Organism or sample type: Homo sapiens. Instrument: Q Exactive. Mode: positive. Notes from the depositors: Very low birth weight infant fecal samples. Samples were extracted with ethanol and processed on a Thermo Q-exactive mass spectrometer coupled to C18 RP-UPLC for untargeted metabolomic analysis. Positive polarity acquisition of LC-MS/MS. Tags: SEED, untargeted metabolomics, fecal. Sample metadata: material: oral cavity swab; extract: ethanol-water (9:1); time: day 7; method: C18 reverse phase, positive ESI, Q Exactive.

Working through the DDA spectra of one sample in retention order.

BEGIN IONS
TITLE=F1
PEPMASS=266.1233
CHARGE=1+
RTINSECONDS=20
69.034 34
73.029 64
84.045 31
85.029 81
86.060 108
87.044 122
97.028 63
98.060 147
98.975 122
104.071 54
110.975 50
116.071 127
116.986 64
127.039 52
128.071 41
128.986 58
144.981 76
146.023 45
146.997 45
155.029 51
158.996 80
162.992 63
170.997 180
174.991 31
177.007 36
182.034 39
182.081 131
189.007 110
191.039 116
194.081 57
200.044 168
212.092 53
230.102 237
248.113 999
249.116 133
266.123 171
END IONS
Likely formula C10H19NO7 ([M+H]+, ion C10H20NO7+).
Fragment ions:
- 73.029 C3H5O2+
- 85.029 C4H5O2+
- 86.060 C4H8NO+
- 87.044 C4H7O2+
- 97.028 C5H5O2+
- 98.060 C5H8NO+
- 104.071 C4H10NO2+
- 116.071 C5H10NO2+
- 127.039 C6H7O3+
- 128.071 C6H10NO2+
- 182.081 C9H12NO3+ (loss of CH8O4)
- 194.081 C10H12NO3+ (loss of H8O4)
- 212.092 C10H14NO4+ (loss of 3 H2O)
- 230.102 C10H16NO5+ (loss of 2 H2O)
- 248.113 C10H18NO6+ (loss of H2O)
- 266.123 C10H20NO7+ (precursor)

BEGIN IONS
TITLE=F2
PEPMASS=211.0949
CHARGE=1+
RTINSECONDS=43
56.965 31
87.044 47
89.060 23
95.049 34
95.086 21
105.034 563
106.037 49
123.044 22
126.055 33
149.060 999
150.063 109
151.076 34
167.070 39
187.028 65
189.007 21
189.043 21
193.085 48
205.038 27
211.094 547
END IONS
No confident match or formula.

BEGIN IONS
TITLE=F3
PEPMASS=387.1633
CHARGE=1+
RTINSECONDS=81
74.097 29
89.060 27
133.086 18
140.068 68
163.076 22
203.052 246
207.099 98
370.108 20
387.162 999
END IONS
Likely formula C16H28O9 ([M+Na]+, ion C16H28NaO9+).
Fragment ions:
- 89.060 C4H9O2+
- 133.086 C6H13O3+
- 163.076 C10H11O2+
- 203.052 C6H12NaO6+
- 207.099 C10H16NaO3+
- 387.162 C16H28NaO9+ (precursor)

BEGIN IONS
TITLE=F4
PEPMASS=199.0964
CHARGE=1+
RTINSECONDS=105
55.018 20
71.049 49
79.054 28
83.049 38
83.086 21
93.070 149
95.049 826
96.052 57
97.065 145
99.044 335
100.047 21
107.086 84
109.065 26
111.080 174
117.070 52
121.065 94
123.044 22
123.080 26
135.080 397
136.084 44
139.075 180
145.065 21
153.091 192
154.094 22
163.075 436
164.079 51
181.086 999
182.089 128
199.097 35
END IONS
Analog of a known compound (CC=CC(CC(=O)O)CC(=O)O); mass difference +26.0157, +C2H2. Ion C10H15O4+, neutral C10H14O4. The formula is firmer than the structure.
Fragment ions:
- 79.054 C6H7+
- 95.049 C6H7O+
- 107.086 C8H11+ (loss of C2H4O4)
- 109.065 C7H9O+ (loss of C3H6O3)
- 111.080 C7H11O+ (loss of C3H4O3)
- 117.070 C9H9+ (loss of CH6O4)
- 121.065 C8H9O+ (loss of C2H6O3)
- 123.044 C7H7O2+ (loss of C3H8O2)
- 135.080 C9H11O+ (loss of CH2O2 + H2O)
- 139.075 C8H11O2+ (loss of C2H4O2)
- 153.091 C9H13O2+ (loss of CH2O2)
- 163.075 C10H11O2+ (loss of 2 H2O)
- 181.086 C10H13O3+ (loss of H2O)
- 199.097 C10H15O4+ (precursor)

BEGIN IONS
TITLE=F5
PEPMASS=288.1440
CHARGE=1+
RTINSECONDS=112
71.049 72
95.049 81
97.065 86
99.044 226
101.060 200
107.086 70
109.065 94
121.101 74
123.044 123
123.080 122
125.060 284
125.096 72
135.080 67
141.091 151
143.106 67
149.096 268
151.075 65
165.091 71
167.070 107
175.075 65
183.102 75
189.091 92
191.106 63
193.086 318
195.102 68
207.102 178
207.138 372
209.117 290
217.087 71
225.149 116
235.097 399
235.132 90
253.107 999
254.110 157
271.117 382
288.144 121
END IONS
Likely formula C13H18O6 ([M+NH4]+, ion C13H22NO6+).
Fragment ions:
- 71.049 C4H7O+
- 95.049 C6H7O+
- 97.065 C6H9O+
- 99.044 C5H7O2+
- 101.060 C5H9O2+
- 107.086 C8H11+
- 109.065 C7H9O+
- 123.044 C7H7O2+
- 125.060 C7H9O2+
- 135.080 C9H11O+
- 141.091 C8H13O2+
- 143.106 C8H15O2+
- 149.096 C10H13O+
- 151.075 C9H11O2+
- 165.091 C10H13O2+
- 167.070 C9H11O3+
- 175.075 C11H11O2+
- 183.102 C10H15O3+
- 189.091 C12H13O2+ (loss of CH9NO4)
- 191.106 C12H15O2+ (loss of CH7NO4)
- 193.086 C11H13O3+ (loss of C2H9NO3)
- 195.102 C11H15O3+ (loss of C2H7NO3)
- 207.102 C12H15O3+ (loss of CH7NO3)
- 209.117 C12H17O3+ (loss of CH5NO3)
- 217.087 C13H13O3+ (loss of H9NO3)
- 235.097 C13H15O4+ (loss of 2 H2O + NH3)
- 253.107 C13H17O5+ (loss of H2O + NH3)
- 271.117 C13H19O6+ (loss of NH3)
- 288.144 C13H22NO6+ (precursor)
Structure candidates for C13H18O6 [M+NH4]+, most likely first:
- 3,6,9,12-tetraoxotridecanoic acid, CC(=O)CCC(=O)CCC(=O)CCC(=O)CC(=O)O, p=15%
- CC(=O)C1(C)CC2(CC(C)(C(C)O)OC2=O)C(=O)O1 (in silico), p=3%
- something else, p=82%

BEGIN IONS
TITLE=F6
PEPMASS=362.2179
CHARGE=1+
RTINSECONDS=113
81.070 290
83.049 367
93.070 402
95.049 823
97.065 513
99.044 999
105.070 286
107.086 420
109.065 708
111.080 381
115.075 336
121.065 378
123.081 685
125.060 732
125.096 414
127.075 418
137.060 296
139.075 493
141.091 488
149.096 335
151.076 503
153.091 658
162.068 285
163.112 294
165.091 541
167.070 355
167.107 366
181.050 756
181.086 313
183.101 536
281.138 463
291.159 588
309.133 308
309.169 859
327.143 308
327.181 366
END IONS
Likely formula C17H28O7 ([M+NH4]+, ion C17H32NO7+).
Fragment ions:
- 81.070 C6H9+
- 83.049 C5H7O+
- 93.070 C7H9+
- 95.049 C6H7O+
- 97.065 C6H9O+
- 99.044 C5H7O2+
- 105.070 C8H9+
- 107.086 C8H11+
- 109.065 C7H9O+
- 111.080 C7H11O+
- 115.075 C6H11O2+
- 121.065 C8H9O+
- 125.060 C7H9O2+
- 127.075 C7H11O2+
- 137.060 C8H9O2+
- 139.075 C8H11O2+
- 141.091 C8H13O2+
- 149.096 C10H13O+
- 151.076 C9H11O2+
- 153.091 C9H13O2+
- 162.068 C10H10O2+•
- 163.112 C11H15O+
- 165.091 C10H13O2+
- 167.070 C9H11O3+
- 167.107 C10H15O2+
- 181.050 C9H9O4+
- 181.086 C10H13O3+
- 183.101 C10H15O3+
- 281.138 C15H21O5+ (loss of C2H11NO2)
- 291.159 C17H23O4+ (loss of H9NO3)
- 309.169 C17H25O5+ (loss of 2 H2O + NH3)
- 327.181 C17H27O6+ (loss of H2O + NH3)
Structure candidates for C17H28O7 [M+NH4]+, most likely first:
- Monic acid A, CC(=CC(=O)O)CC1OCC(CC2OC2C(C)C(C)O)C(O)C1O, p=34%
- CC1(C)OC2OC(CCC(=O)CCCO)C3OC(C)(C)OC3C2O1, p=4%
- something else, p=62%

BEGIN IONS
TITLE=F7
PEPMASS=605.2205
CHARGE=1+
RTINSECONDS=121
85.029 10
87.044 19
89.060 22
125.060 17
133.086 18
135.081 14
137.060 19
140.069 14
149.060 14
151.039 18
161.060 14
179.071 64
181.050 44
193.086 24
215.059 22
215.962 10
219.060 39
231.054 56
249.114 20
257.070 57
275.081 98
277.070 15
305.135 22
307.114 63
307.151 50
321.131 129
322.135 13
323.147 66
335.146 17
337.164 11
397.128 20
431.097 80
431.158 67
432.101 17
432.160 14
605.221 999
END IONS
Likely formula C28H38O13 ([M+Na]+, ion C28H38NaO13+).
Fragment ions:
- 85.029 C4H5O2+
- 87.044 C4H7O2+
- 89.060 C4H9O2+
- 125.060 C7H9O2+
- 133.086 C6H13O3+
- 135.081 C9H11O+
- 137.060 C8H9O2+
- 149.060 C9H9O2+
- 151.039 C8H7O3+
- 161.060 C10H9O2+
- 179.071 C10H11O3+
- 181.050 C9H9O4+
- 193.086 C11H13O3+
- 249.114 C14H17O4+
- 305.135 C15H22NaO5+
- 307.114 C14H20NaO6+
- 307.151 C15H24NaO5+
- 321.131 C15H22NaO6+
- 323.147 C15H24NaO6+
- 335.146 C16H24NaO6+
- 397.128 C20H22NaO7+
- 431.097 C19H20NaO10+
- 605.221 C28H38NaO13+ (precursor)
Structure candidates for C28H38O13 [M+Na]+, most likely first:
- Lyoniresinol 9'-glucoside, COc1cc(C2c3c(cc(OC)c(O)c3OC)CC(CO)C2COC2OC(CO)C(O)C(O)C2O)cc(OC)c1O, p=25%
- COc1cc(C2c3c(cc(OC)c(O)c3OC)CC(CO)C2C2(OC)OC(CO)C(O)C(O)C2O)cc(OC)c1O, p=9%
- Lyoniresinol 9-glucoside, COc1cc(C2c3c(cc(OC)c(O)c3OC)CC(COC3OC(CO)C(O)C(O)C3O)C2CO)cc(OC)c1O, p=4%
- something else, p=62%

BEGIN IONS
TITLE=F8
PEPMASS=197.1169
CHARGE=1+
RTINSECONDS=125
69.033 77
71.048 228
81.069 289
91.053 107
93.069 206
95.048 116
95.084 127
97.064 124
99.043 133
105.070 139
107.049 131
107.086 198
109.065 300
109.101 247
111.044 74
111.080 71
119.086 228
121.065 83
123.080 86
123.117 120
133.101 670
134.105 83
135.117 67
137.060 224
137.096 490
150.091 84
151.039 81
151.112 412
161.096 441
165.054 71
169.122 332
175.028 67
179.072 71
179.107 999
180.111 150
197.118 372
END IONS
[M+H]+ of C11H16O3. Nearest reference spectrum Loliolide, CC1(C)CC(O)CC2(C)OC(=O)C=C12; the fit is partial, so an isomer is as likely. Belongs to Organoheterocyclic compounds / Benzofurans.
Fragment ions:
- 105.070 C8H9+ (loss of C3H8O3)
- 107.086 C8H11+ (loss of C3H6O3)
- 109.065 C7H9O+ (loss of C4H8O2)
- 109.101 C8H13+ (loss of C3H4O3)
- 119.086 C9H11+ (loss of C2H6O3)
- 121.065 C8H9O+ (loss of C3H8O2)
- 123.117 C9H15+ (loss of C2H2O3)
- 133.101 C10H13+ (loss of CH2O2 + H2O)
- 135.117 C10H15+ (loss of CH2O3)
- 137.060 C8H9O2+ (loss of C3H8O)
- 137.096 C9H13O+ (loss of C2H4O2)
- 151.112 C10H15O+ (loss of CH2O2)
- 161.096 C11H13O+ (loss of 2 H2O)
- 169.122 C10H17O2+ (loss of CO)
- 179.107 C11H15O2+ (loss of H2O)
- 197.118 C11H17O3+ (precursor)

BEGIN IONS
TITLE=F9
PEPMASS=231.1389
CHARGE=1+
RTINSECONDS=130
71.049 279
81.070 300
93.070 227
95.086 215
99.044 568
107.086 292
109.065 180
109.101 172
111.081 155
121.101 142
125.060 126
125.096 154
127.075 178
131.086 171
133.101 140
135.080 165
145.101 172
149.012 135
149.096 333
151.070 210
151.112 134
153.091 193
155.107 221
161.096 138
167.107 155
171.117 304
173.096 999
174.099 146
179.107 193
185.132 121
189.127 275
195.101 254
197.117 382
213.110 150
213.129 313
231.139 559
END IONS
Ion formula C15H19O2+; adduct and structure open.
Fragment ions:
- 71.049 C4H7O+
- 81.070 C6H9+
- 93.070 C7H9+
- 95.086 C7H11+
- 99.044 C5H7O2+
- 107.086 C8H11+
- 109.065 C7H9O+
- 109.101 C8H13+
- 111.081 C7H11O+
- 125.060 C7H9O2+
- 127.075 C7H11O2+
- 131.086 C10H11+
- 133.101 C10H13+ (loss of C5H6O2)
- 135.080 C9H11O+ (loss of C6H8O)
- 145.101 C11H13+ (loss of C4H6O2)
- 149.096 C10H13O+ (loss of C5H6O)
- 151.112 C10H15O+ (loss of C5H4O)
- 153.091 C9H13O2+ (loss of C6H6)
- 155.107 C9H15O2+ (loss of C6H4)
- 161.096 C11H13O+ (loss of C4H6O)
- 167.107 C10H15O2+ (loss of C5H4)
- 171.117 C13H15+ (loss of C2H4O2)
- 173.096 C12H13O+ (loss of C3H6O)
- 179.107 C11H15O2+ (loss of C4H4)
- 185.132 C14H17+ (loss of CH2O2)
- 189.127 C13H17O+ (loss of C2H2O)
- 231.139 C15H19O2+ (precursor)

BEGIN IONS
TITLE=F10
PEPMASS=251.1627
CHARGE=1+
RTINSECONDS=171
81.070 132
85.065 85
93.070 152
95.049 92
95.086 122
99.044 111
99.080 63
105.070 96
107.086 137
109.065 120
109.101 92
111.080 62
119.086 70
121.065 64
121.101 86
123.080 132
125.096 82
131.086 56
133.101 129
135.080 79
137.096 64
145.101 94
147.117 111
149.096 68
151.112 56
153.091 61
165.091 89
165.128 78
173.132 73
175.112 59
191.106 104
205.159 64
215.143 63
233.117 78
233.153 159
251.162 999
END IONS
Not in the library, but it fragments like 1-methyl-4-(6-methylhept-5-en-2-yl)-2,3-dioxabicyclo[2.2.2]oct-5-ene (CC(C)=CCCC(C)C12C=CC(C)(CC1)OO2) offset by +13.9793 = +O -H2. Formula C15H22O3, [M+H]+. The link is tentative.
Fragment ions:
- 81.070 C6H9+
- 85.065 C5H9O+
- 93.070 C7H9+
- 95.049 C6H7O+
- 95.086 C7H11+
- 99.044 C5H7O2+
- 105.070 C8H9+
- 107.086 C8H11+
- 109.065 C7H9O+
- 109.101 C8H13+
- 111.080 C7H11O+
- 119.086 C9H11+
- 121.065 C8H9O+
- 131.086 C10H11+
- 133.101 C10H13+
- 135.080 C9H11O+
- 137.096 C9H13O+
- 145.101 C11H13+
- 147.117 C11H15+
- 149.096 C10H13O+
- 151.112 C10H15O+
- 153.091 C9H13O2+ (loss of C6H10O)
- 165.091 C10H13O2+ (loss of C5H10O)
- 175.112 C12H15O+ (loss of C3H8O2)
- 205.159 C14H21O+ (loss of CH2O2)
- 215.143 C15H19O+ (loss of 2 H2O)
- 233.153 C15H21O2+ (loss of H2O)
- 251.162 C15H23O3+ (precursor)

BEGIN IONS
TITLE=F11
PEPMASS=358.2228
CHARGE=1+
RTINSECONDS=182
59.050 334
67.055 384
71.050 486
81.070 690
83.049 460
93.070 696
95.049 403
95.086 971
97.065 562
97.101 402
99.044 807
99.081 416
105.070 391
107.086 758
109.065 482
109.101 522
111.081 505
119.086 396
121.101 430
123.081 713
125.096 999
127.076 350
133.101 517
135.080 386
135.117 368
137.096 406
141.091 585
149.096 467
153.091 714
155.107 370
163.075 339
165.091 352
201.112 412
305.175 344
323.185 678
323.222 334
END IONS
Likely formula C18H28O6 ([M+NH4]+, ion C18H32NO6+).
Fragment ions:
- 59.050 C3H7O+
- 67.055 C5H7+
- 71.050 C4H7O+
- 81.070 C6H9+
- 83.049 C5H7O+
- 93.070 C7H9+
- 95.049 C6H7O+
- 95.086 C7H11+
- 97.065 C6H9O+
- 97.101 C7H13+
- 99.044 C5H7O2+
- 99.081 C6H11O+
- 105.070 C8H9+
- 107.086 C8H11+
- 109.065 C7H9O+
- 109.101 C8H13+
- 111.081 C7H11O+
- 119.086 C9H11+
- 127.076 C7H11O2+
- 133.101 C10H13+
- 135.080 C9H11O+
- 135.117 C10H15+
- 137.096 C9H13O+
- 141.091 C8H13O2+
- 149.096 C10H13O+
- 153.091 C9H13O2+
- 155.107 C9H15O2+
- 163.075 C10H11O2+
- 165.091 C10H13O2+
- 201.112 C10H17O4+
- 305.175 C18H25O4+ (loss of 2 H2O + NH3)
- 323.185 C18H27O5+ (loss of H2O + NH3)

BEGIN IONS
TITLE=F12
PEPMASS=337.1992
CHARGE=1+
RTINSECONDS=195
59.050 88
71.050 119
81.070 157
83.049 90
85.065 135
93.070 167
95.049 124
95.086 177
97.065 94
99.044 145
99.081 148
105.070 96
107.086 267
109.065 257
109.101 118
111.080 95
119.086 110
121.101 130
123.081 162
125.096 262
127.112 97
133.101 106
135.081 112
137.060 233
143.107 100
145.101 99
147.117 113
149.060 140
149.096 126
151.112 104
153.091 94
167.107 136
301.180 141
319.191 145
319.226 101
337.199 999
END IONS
Not annotated.

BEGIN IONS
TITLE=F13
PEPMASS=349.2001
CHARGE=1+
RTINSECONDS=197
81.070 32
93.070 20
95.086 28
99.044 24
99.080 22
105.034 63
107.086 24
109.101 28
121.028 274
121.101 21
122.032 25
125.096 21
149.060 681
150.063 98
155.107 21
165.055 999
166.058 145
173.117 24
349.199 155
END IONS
Ion formula C20H29O5+; adduct and structure open. Possibly formed in the source.
Fragment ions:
- 105.034 C7H5O+
- 121.028 C7H5O2+
- 149.060 C9H9O2+
- 165.055 C9H9O3+
- 349.199 C20H29O5+ (precursor)

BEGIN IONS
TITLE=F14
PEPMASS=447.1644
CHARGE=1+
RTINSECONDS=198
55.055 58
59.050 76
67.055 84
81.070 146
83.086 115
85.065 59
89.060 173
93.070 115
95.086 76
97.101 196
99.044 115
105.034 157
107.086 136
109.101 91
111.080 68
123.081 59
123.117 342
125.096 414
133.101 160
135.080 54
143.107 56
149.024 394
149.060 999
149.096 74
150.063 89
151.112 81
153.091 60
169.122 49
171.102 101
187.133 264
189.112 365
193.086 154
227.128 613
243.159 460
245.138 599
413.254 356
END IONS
Ion formula C23H27O9+; adduct and structure open. Another ion of the same compound would help confirm this.
Fragment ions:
- 55.055 C4H7+
- 59.050 C3H7O+
- 67.055 C5H7+
- 81.070 C6H9+
- 83.086 C6H11+
- 85.065 C5H9O+
- 89.060 C4H9O2+
- 93.070 C7H9+
- 95.086 C7H11+
- 97.101 C7H13+
- 99.044 C5H7O2+
- 105.034 C7H5O+
- 107.086 C8H11+
- 109.101 C8H13+
- 111.080 C7H11O+
- 123.117 C9H15+
- 133.101 C10H13+
- 135.080 C9H11O+
- 143.107 C8H15O2+
- 149.024 C8H5O3+
- 149.060 C9H9O2+
- 149.096 C10H13O+
- 151.112 C10H15O+
- 153.091 C9H13O2+
- 169.122 C10H17O2+
- 171.102 C9H15O3+
- 187.133 C10H19O3+
- 189.112 C9H17O4+
- 193.086 C11H13O3+
- 227.128 C12H19O4+
- 245.138 C12H21O5+

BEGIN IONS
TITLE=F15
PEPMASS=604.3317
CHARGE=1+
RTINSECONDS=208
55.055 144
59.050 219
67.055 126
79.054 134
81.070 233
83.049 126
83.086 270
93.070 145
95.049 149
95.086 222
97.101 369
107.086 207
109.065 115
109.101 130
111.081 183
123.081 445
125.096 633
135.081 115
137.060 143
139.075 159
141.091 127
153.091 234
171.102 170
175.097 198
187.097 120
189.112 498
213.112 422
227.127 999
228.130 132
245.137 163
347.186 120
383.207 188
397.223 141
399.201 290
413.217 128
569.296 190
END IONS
Likely formula C29H46O12 ([M+NH4]+, ion C29H50NO12+).
Fragment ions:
- 55.055 C4H7+
- 59.050 C3H7O+
- 67.055 C5H7+
- 79.054 C6H7+
- 81.070 C6H9+
- 83.049 C5H7O+
- 83.086 C6H11+
- 93.070 C7H9+
- 95.049 C6H7O+
- 95.086 C7H11+
- 97.101 C7H13+
- 107.086 C8H11+
- 109.065 C7H9O+
- 109.101 C8H13+
- 111.081 C7H11O+
- 135.081 C9H11O+
- 137.060 C8H9O2+
- 139.075 C8H11O2+
- 141.091 C8H13O2+
- 153.091 C9H13O2+
- 171.102 C9H15O3+
- 175.097 C8H15O4+
- 187.097 C9H15O4+
- 189.112 C9H17O4+
- 213.112 C11H17O4+
- 227.127 C12H19O4+
- 245.137 C12H21O5+
- 383.207 C20H31O7+
- 397.223 C21H33O7+
- 399.201 C20H31O8+
- 413.217 C21H33O8+
- 569.296 C29H45O11+ (loss of H2O + NH3)

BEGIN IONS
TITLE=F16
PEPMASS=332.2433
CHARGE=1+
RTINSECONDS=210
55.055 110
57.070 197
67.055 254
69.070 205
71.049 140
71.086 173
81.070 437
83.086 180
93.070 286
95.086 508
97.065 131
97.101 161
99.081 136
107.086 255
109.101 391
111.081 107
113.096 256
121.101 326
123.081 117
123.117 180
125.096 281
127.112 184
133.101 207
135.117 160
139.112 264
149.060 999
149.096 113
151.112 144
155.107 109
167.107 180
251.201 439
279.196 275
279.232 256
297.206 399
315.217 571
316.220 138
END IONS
Best ion formula, uncertain: C17H34NO5+.
Fragment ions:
- 55.055 C4H7+
- 57.070 C4H9+
- 67.055 C5H7+
- 69.070 C5H9+
- 71.049 C4H7O+
- 71.086 C5H11+
- 81.070 C6H9+
- 83.086 C6H11+
- 93.070 C7H9+
- 95.086 C7H11+
- 97.065 C6H9O+
- 97.101 C7H13+
- 99.081 C6H11O+
- 107.086 C8H11+
- 109.101 C8H13+
- 111.081 C7H11O+
- 113.096 C7H13O+
- 123.117 C9H15+
- 127.112 C8H15O+
- 133.101 C10H13+
- 135.117 C10H15+
- 139.112 C9H15O+
- 149.060 C9H9O2+
- 149.096 C10H13O+
- 151.112 C10H15O+
- 155.107 C9H15O2+
- 167.107 C10H15O2+
- 251.201 C16H27O2+ (loss of CH7NO3)
- 279.196 C17H27O3+ (loss of 2 H2O + NH3)
- 297.206 C17H29O4+ (loss of H2O + NH3)
- 315.217 C17H31O5+ (loss of NH3)

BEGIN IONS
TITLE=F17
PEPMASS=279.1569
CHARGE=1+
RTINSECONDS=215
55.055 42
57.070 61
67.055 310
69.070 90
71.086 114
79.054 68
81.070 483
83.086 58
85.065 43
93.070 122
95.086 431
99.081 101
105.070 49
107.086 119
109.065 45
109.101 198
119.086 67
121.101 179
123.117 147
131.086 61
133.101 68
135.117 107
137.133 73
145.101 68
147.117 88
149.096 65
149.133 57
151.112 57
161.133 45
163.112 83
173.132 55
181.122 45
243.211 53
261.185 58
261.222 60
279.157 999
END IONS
Likely formula C14H24O4 ([M+Na]+, ion C14H24NaO4+). Another ion of the same compound would help confirm this.
Fragment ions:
- 55.055 C4H7+
- 57.070 C4H9+
- 67.055 C5H7+
- 69.070 C5H9+
- 71.086 C5H11+
- 79.054 C6H7+
- 81.070 C6H9+
- 83.086 C6H11+
- 85.065 C5H9O+
- 93.070 C7H9+
- 95.086 C7H11+
- 99.081 C6H11O+
- 105.070 C8H9+
- 107.086 C8H11+
- 109.065 C7H9O+
- 109.101 C8H13+
- 119.086 C9H11+
- 123.117 C9H15+
- 131.086 C10H11+
- 133.101 C10H13+
- 135.117 C10H15+
- 137.133 C10H17+
- 145.101 C11H13+
- 147.117 C11H15+
- 149.096 C10H13O+
- 149.133 C11H17+
- 151.112 C10H15O+
- 161.133 C12H17+
- 163.112 C11H15O+
- 173.132 C13H17+
- 181.122 C11H17O2+ (loss of C3H7NaO2)
- 279.157 C14H24NaO4+ (precursor)

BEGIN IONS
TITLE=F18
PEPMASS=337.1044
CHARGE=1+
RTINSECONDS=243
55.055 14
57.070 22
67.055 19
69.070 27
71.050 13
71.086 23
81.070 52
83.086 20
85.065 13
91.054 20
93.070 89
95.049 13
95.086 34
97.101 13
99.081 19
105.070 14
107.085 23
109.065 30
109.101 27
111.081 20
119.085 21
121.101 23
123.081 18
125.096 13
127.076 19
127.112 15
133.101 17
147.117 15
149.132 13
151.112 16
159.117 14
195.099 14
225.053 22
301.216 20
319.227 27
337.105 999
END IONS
Ion formula C18H18NaO5+; adduct and structure open.
Fragment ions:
- 55.055 C4H7+
- 57.070 C4H9+
- 67.055 C5H7+
- 69.070 C5H9+
- 71.050 C4H7O+
- 71.086 C5H11+
- 81.070 C6H9+
- 83.086 C6H11+
- 85.065 C5H9O+
- 91.054 C7H7+
- 93.070 C7H9+
- 95.049 C6H7O+
- 95.086 C7H11+
- 97.101 C7H13+
- 99.081 C6H11O+
- 105.070 C8H9+
- 107.085 C8H11+
- 109.065 C7H9O+
- 109.101 C8H13+
- 111.081 C7H11O+
- 119.085 C9H11+
- 127.076 C7H11O2+
- 133.101 C10H13+
- 147.117 C11H15+
- 151.112 C10H15O+
- 159.117 C12H15+
- 225.053 C12H10NaO3+
- 337.105 C18H18NaO5+ (precursor)
